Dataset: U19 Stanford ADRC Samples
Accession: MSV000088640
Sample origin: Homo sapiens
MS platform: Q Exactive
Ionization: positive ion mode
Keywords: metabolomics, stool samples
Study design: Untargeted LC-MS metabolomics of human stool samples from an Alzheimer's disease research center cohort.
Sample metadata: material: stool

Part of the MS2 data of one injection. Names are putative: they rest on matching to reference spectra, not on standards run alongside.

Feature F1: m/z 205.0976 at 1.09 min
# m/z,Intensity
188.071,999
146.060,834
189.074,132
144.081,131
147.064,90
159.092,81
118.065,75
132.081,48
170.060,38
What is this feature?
Tryptophan, C11H12N2O2, [M+H]+, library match (level 2). SMILES [nH]1cc(CC(N)C(=O)O)c2ccccc12 The isomer O=C(O)CNCc1c[nH]c2ccccc12 fits about as well. Belongs to Organoheterocyclic compounds > Indoles and derivatives.
Peaks:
118.065 C8H8N+
132.081 C9H10N+
144.081 C10H10N+
146.060 C9H8NO+
159.092 C10H11N2+
170.060 C11H8NO+
188.071 C11H10NO2+

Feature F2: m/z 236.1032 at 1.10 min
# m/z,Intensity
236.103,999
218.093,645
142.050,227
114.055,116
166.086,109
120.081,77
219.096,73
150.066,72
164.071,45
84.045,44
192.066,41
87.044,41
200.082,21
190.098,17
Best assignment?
Likely formula C11H13N3O3 ([M+H]+, ion C11H14N3O3+). Estimated probability 0.75.
Peaks:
84.045 C4H6NO+
87.044 C4H7O2+
114.055 C5H8NO2+
120.081 C8H10N+
142.050 C6H8NO3+
150.066 C7H8N3O+
164.071 C9H10NO2+
166.086 C9H12NO2+
192.066 C10H10NO3+
218.093 C11H12N3O2+
236.103 precursor
Possible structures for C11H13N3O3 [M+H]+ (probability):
4-[(2-oxo-1,3-dihydrobenzimidazol-5-yl)amino]butanoic acid, O=C(O)CCCNc1ccc2[nH]c(=O)[nH]c2c1 0.17
other 0.83

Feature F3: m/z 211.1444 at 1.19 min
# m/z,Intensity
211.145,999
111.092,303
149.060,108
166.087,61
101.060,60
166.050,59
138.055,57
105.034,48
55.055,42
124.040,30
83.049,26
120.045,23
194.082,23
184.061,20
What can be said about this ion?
The ion is C11H19N2O2+. Estimated probability 0.99.
Peaks:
55.055 C4H7+
83.049 C5H7O+
101.060 C5H9O2+
105.034 C7H5O+
111.092 C6H11N2+
124.040 C6H6NO2+
138.055 C7H8NO2+
166.087 C9H12NO2+
211.145 precursor

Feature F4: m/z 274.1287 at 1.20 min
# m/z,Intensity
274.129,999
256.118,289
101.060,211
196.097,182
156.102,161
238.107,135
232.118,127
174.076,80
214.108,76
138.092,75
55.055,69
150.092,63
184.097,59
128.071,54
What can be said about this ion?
The ion is C12H20NO6+. Estimated probability 0.99.
Peaks:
55.055 C4H7+
101.060 C5H9O2+
128.071 C6H10NO2+
138.092 C8H12NO+
150.092 C9H12NO+
156.102 C8H14NO2+
174.076 C7H12NO4+
184.097 C9H14NO3+
196.097 C10H14NO3+
214.108 C10H16NO4+
232.118 C10H18NO5+
238.107 C12H16NO4+
256.118 C12H18NO5+
274.129 precursor

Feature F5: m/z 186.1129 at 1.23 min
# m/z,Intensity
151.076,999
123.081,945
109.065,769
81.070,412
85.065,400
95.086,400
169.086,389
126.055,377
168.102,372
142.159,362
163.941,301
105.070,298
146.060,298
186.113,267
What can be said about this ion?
The ion is C9H16NO3+. Estimated probability 0.99.
Peaks:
81.070 C6H9+
85.065 C5H9O+
95.086 C7H11+
105.070 C8H9+
109.065 C7H9O+
123.081 C8H11O+
151.076 C9H11O2+
168.102 C9H14NO2+
169.086 C9H13O3+
186.113 precursor

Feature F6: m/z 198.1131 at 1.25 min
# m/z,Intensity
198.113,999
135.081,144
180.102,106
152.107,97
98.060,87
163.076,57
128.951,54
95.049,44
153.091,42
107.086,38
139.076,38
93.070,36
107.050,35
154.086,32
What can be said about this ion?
Precursor ion composition C10H16NO3+; no structure assigned.
Peaks:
93.070 C7H9+
95.049 C6H7O+
98.060 C5H8NO+
107.050 C7H7O+
107.086 C8H11+
135.081 C9H11O+
139.076 C8H11O2+
152.107 C9H14NO+
153.091 C9H13O2+
154.086 C8H12NO2+
163.076 C10H11O2+
180.102 C10H14NO2+
198.113 precursor

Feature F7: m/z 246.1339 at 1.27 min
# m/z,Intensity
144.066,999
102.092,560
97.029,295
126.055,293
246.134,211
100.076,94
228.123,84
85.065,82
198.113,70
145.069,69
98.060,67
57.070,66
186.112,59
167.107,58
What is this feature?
The ion is C11H20NO5+. Estimated probability 0.99.
Peaks:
57.070 C4H9+
85.065 C5H9O+
97.029 C5H5O2+
98.060 C5H8NO+
100.076 C5H10NO+
102.092 C5H12NO+
126.055 C6H8NO2+
144.066 C6H10NO3+
167.107 C10H15O2+
186.112 C9H16NO3+
198.113 C10H16NO3+
228.123 C11H18NO4+
246.134 precursor
Possible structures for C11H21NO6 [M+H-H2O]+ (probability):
CCCCC(=O)NC1C(O)OC(CO)C(O)C1O 0.26
CC(C)CC(=O)NC1C(O)OC(CO)C(O)C1O (in silico) 0.05
CCCCC(=O)NC1OC(CO)C(O)C(O)C1O 0.04
other 0.65

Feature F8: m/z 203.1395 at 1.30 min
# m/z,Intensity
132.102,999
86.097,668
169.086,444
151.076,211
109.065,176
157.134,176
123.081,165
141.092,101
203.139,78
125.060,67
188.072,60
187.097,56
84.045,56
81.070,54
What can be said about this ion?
Likely formula C9H18N2O3 ([M+H]+, ion C9H19N2O3+). Likely class: Carboxylic acids and derivatives. Estimated probability 0.92.
Peaks:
81.070 C6H9+
84.045 C4H6NO+
86.097 C5H12N+
109.065 C7H9O+
123.081 C8H11O+
125.060 C7H9O2+
132.102 C6H14NO2+
141.092 C8H13O2+
157.134 C8H17N2O+
203.139 precursor
Possible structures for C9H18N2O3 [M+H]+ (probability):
Ala-Leu, CC(C)CC(NC(=O)C(C)N)C(=O)O 0.34
Ala-Ile, CCC(C)C(NC(=O)C(C)N)C(=O)O 0.22
H-Beta-Ala-Leu-OH, CC(C)CC(NC(=O)CCN)C(=O)O 0.04
2-(3-aminopropanoylamino)-3-methylpentanoic acid, CCC(C)C(NC(=O)CCN)C(=O)O 0.03
other 0.37

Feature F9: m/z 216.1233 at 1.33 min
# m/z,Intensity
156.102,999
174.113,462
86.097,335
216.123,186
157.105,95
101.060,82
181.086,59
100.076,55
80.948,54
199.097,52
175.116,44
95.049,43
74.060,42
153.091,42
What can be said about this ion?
The ion is C10H18NO4+. Estimated probability 1.00.
Peaks:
74.060 C3H8NO+
86.097 C5H12N+
95.049 C6H7O+
100.076 C5H10NO+
101.060 C5H9O2+
153.091 C9H13O2+
156.102 C8H14NO2+
174.113 C8H16NO3+
181.086 C10H13O3+
199.097 C10H15O4+
216.123 precursor

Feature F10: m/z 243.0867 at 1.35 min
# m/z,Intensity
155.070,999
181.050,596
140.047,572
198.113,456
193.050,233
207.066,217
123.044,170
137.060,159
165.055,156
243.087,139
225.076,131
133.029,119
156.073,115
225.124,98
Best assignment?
Likely formula C11H14O6 ([M+H]+, ion C11H15O6+). Likely class: Organooxygen compounds. Estimated probability 0.95.
Peaks:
123.044 C7H7O2+
133.029 C8H5O2+
137.060 C8H9O2+
140.047 C7H8O3+•
155.070 C8H11O3+
165.055 C9H9O3+
181.050 C9H9O4+
193.050 C10H9O4+
207.066 C11H11O4+
225.076 C11H13O5+
243.087 precursor
Possible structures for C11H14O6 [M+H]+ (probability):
2,3-dihydroxy-1-(4-hydroxy-3,5-dimethoxyphenyl)propan-1-one, COc1cc(C(=O)C(O)CO)cc(OC)c1O 0.44
other 0.56

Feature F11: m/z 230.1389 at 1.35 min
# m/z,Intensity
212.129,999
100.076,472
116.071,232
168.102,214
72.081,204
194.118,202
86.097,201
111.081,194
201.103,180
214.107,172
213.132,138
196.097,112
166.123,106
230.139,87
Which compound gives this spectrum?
Likely formula C11H19NO4 ([M+H]+, ion C11H20NO4+). Likely class: Carboxylic acids and derivatives. Estimated probability 0.82.
Peaks:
72.081 C4H10N+
86.097 C5H12N+
100.076 C5H10NO+
111.081 C7H11O+
116.071 C5H10NO2+
166.123 C10H16NO+
168.102 C9H14NO2+
194.118 C11H16NO2+
196.097 C10H14NO3+
212.129 C11H18NO3+
214.107 C10H16NO4+
230.139 precursor

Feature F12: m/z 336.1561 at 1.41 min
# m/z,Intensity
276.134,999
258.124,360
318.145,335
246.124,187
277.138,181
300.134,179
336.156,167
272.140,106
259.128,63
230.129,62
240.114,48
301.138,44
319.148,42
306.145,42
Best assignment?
Likely formula C16H21N3O5 ([M+H]+, ion C16H22N3O5+). Estimated probability 0.95.
Peaks:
230.129 C13H16N3O+
240.114 C14H14N3O+
246.124 C13H16N3O2+
258.124 C14H16N3O2+
272.140 C15H18N3O2+
276.134 C14H18N3O3+
300.134 C16H18N3O3+
306.145 C15H20N3O4+
318.145 C16H20N3O4+
336.156 precursor

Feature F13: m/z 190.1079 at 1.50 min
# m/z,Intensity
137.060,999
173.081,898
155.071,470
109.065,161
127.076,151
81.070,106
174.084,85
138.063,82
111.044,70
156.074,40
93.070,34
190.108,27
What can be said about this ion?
Likely formula C8H12O4 ([M+NH4]+, ion C8H16NO4+). Estimated probability 0.96.
Peaks:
81.070 C6H9+
109.065 C7H9O+
111.044 C6H7O2+
127.076 C7H11O2+
137.060 C8H9O2+
155.071 C8H11O3+
173.081 C8H13O4+
190.108 precursor

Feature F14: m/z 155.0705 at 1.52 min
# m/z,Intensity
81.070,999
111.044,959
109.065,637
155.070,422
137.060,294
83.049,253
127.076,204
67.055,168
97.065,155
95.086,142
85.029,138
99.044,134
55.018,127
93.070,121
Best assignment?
The ion is C8H11O3+. Estimated probability 1.00.
Peaks:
55.018 C3H3O+
67.055 C5H7+
81.070 C6H9+
83.049 C5H7O+
85.029 C4H5O2+
93.070 C7H9+
97.065 C6H9O+
99.044 C5H7O2+
109.065 C7H9O+
111.044 C6H7O2+
127.076 C7H11O2+
137.060 C8H9O2+
155.070 precursor

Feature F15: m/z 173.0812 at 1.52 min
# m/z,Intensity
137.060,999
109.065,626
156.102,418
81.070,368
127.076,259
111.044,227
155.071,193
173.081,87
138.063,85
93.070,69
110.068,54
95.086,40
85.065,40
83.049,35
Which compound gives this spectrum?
The ion is C8H13O4+. Estimated probability 1.00.
Peaks:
81.070 C6H9+
93.070 C7H9+
109.065 C7H9O+
111.044 C6H7O2+
127.076 C7H11O2+
137.060 C8H9O2+
155.071 C8H11O3+
173.081 precursor

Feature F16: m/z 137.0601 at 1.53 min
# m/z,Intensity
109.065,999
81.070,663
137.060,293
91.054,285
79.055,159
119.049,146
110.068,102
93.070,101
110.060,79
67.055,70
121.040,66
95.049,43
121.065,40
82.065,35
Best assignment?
The ion is C8H9O2+. Estimated probability 1.00.
Peaks:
67.055 C5H7+
79.055 C6H7+
81.070 C6H9+
91.054 C7H7+
93.070 C7H9+
95.049 C6H7O+
109.065 C7H9O+
119.049 C8H7O+
137.060 precursor

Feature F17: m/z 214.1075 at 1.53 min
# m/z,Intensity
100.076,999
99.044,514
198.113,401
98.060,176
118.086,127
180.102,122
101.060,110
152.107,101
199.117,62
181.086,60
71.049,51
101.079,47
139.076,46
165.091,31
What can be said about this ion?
The ion is C10H16NO4+. Estimated probability 1.00.
Peaks:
71.049 C4H7O+
98.060 C5H8NO+
99.044 C5H7O2+
100.076 C5H10NO+
101.060 C5H9O2+
118.086 C5H12NO2+
139.076 C8H11O2+
152.107 C9H14NO+

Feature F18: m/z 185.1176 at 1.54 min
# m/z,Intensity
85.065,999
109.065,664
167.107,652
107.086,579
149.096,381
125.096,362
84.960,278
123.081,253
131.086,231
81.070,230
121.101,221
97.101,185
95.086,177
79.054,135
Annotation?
The ion is C10H17O3+. Estimated probability 0.99.
Peaks:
79.054 C6H7+
81.070 C6H9+
85.065 C5H9O+
95.086 C7H11+
97.101 C7H13+
107.086 C8H11+
109.065 C7H9O+
121.101 C9H13+
123.081 C8H11O+
125.096 C8H13O+
131.086 C10H11+
149.096 C10H13O+
167.107 C10H15O2+

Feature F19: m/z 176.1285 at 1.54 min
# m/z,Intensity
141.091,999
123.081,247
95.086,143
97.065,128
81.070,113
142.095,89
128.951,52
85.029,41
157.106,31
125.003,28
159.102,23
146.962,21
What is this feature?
Likely formula C8H14O3 ([M+NH4]+, ion C8H18NO3+). Estimated probability 0.91.
Peaks:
81.070 C6H9+
85.029 C4H5O2+
95.086 C7H11+
97.065 C6H9O+
123.081 C8H11O+
141.091 C8H13O2+

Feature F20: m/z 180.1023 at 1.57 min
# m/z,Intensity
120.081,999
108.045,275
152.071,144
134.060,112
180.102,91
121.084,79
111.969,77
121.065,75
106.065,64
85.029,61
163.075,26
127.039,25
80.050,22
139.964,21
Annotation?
Likely formula C10H13NO2 ([M+H]+, ion C10H14NO2+). Estimated probability 0.94.
Peaks:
85.029 C4H5O2+
106.065 C7H8N+
108.045 C6H6NO+
120.081 C8H10N+
121.065 C8H9O+
134.060 C8H8NO+
152.071 C8H10NO2+
180.102 precursor

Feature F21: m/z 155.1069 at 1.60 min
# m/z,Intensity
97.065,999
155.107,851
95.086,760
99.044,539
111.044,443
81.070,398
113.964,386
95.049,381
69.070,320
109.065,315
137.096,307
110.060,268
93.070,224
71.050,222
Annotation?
Likely formula C9H14O2 ([M+H]+, ion C9H15O2+). Estimated probability 0.96.
Peaks:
69.070 C5H9+
71.050 C4H7O+
81.070 C6H9+
93.070 C7H9+
95.049 C6H7O+
95.086 C7H11+
97.065 C6H9O+
99.044 C5H7O2+
109.065 C7H9O+
111.044 C6H7O2+
137.096 C9H13O+
155.107 precursor
Possible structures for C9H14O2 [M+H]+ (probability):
4-methyloct-3-ene-2,7-dione, CC(=O)C=C(C)CCC(C)=O 0.06
3-methyloct-3-ene-2,7-dione, CC(=O)CCC=C(C)C(C)=O 0.06
other 0.88

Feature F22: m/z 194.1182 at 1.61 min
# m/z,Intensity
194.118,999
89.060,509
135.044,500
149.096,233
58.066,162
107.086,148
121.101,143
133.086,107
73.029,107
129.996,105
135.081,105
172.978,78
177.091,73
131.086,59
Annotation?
The ion is C11H16NO2+. Estimated probability 0.97.
Peaks:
73.029 C3H5O2+
107.086 C8H11+
121.101 C9H13+
131.086 C10H11+
135.044 C8H7O2+
135.081 C9H11O+
149.096 C10H13O+
177.091 C11H13O2+
194.118 precursor

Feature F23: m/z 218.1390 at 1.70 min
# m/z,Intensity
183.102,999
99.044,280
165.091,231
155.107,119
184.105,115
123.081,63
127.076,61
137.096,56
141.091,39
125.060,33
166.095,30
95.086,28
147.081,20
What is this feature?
Likely formula C10H16O4 ([M+NH4]+, ion C10H20NO4+). Estimated probability 0.99.
Peaks:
99.044 C5H7O2+
123.081 C8H11O+
127.076 C7H11O2+
137.096 C9H13O+
155.107 C9H15O2+
165.091 C10H13O2+
183.102 C10H15O3+
Possible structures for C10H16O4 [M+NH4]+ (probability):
6,9-dioxo-decanoic acid, CC(=O)CCC(=O)CCCCC(=O)O 0.18
other 0.82

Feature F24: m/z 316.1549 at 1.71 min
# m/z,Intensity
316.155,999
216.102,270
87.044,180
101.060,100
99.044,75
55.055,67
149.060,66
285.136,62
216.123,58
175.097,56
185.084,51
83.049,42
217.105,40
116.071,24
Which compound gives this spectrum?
The ion is C18H22NO4+. Estimated probability 0.91.
Peaks:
55.055 C4H7+
83.049 C5H7O+
87.044 C4H7O2+
99.044 C5H7O2+
101.060 C5H9O2+
116.071 C5H10NO2+
149.060 C9H9O2+
175.097 C8H15O4+
185.084 C12H11NO+•
216.102 C13H14NO2+
216.123 C10H18NO4+
285.136 C17H19NO3+•
316.155 precursor

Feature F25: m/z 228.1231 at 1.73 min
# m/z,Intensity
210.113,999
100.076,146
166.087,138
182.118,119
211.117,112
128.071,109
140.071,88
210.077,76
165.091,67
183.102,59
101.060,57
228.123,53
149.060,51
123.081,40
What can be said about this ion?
Likely formula C11H17NO4 ([M+H]+, ion C11H18NO4+). Estimated probability 0.73.
Peaks:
100.076 C5H10NO+
101.060 C5H9O2+
128.071 C6H10NO2+
140.071 C7H10NO2+
149.060 C9H9O2+
165.091 C10H13O2+
166.087 C9H12NO2+
182.118 C10H16NO2+
183.102 C10H15O3+
210.113 C11H16NO3+
228.123 precursor

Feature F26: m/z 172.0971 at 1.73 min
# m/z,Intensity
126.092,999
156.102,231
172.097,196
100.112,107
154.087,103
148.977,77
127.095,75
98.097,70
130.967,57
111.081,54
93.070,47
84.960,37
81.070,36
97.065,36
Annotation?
Likely formula C8H13NO3 ([M+H]+, ion C8H14NO3+). Likely class: Carboxylic acids and derivatives. Estimated probability 0.92.
Peaks:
93.070 C7H9+
98.097 C6H12N+
100.112 C6H14N+
111.081 C7H11O+
126.092 C7H12NO+
154.087 C8H12NO2+
172.097 precursor

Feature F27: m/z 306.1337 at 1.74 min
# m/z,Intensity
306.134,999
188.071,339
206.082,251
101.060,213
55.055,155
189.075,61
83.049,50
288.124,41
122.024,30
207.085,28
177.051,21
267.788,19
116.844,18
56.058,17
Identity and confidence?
Best ion formula, uncertain: C16H20NO5+. Estimated probability 0.74.
Peaks:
55.055 C4H7+
83.049 C5H7O+
101.060 C5H9O2+
122.024 C6H4NO2+
188.071 C11H10NO2+
206.082 C11H12NO3+
288.124 C16H18NO4+
306.134 precursor

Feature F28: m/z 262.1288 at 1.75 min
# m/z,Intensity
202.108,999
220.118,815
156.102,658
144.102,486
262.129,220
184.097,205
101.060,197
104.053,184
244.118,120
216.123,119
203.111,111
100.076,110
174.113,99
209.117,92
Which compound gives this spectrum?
Likely formula C11H19NO6 ([M+H]+, ion C11H20NO6+). Likely class: Carboxylic acids and derivatives. Estimated probability 0.98.
Peaks:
100.076 C5H10NO+
101.060 C5H9O2+
144.102 C7H14NO2+
156.102 C8H14NO2+
174.113 C8H16NO3+
184.097 C9H14NO3+
202.108 C9H16NO4+
216.123 C10H18NO4+
220.118 C9H18NO5+
244.118 C11H18NO5+
262.129 precursor

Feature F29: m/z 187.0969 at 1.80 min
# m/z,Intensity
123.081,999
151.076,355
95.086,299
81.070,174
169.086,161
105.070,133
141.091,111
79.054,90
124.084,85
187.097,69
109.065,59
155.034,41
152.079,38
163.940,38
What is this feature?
Level 3: related to the [M+H]+ ion of Azelaic acid, O=C(O)CCCCCCCC(=O)O, with -H2 (-2.0157 Da). Ion C9H15O4+, neutral C9H14O4. The link is tentative.
Peaks:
79.054 C6H7+
81.070 C6H9+
95.086 C7H11+
105.070 C8H9+
109.065 C7H9O+
123.081 C8H11O+
141.091 C8H13O2+
151.076 C9H11O2+
169.086 C9H13O3+
187.097 precursor

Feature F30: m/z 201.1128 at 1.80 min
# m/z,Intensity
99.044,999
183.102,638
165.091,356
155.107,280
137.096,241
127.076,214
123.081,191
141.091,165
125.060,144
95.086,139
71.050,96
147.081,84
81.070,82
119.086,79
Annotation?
The ion is C10H17O4+. Estimated probability 1.00.
Peaks:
71.050 C4H7O+
81.070 C6H9+
95.086 C7H11+
99.044 C5H7O2+
119.086 C9H11+
123.081 C8H11O+
125.060 C7H9O2+
127.076 C7H11O2+
137.096 C9H13O+
141.091 C8H13O2+
147.081 C10H11O+
155.107 C9H15O2+
165.091 C10H13O2+
183.102 C10H15O3+
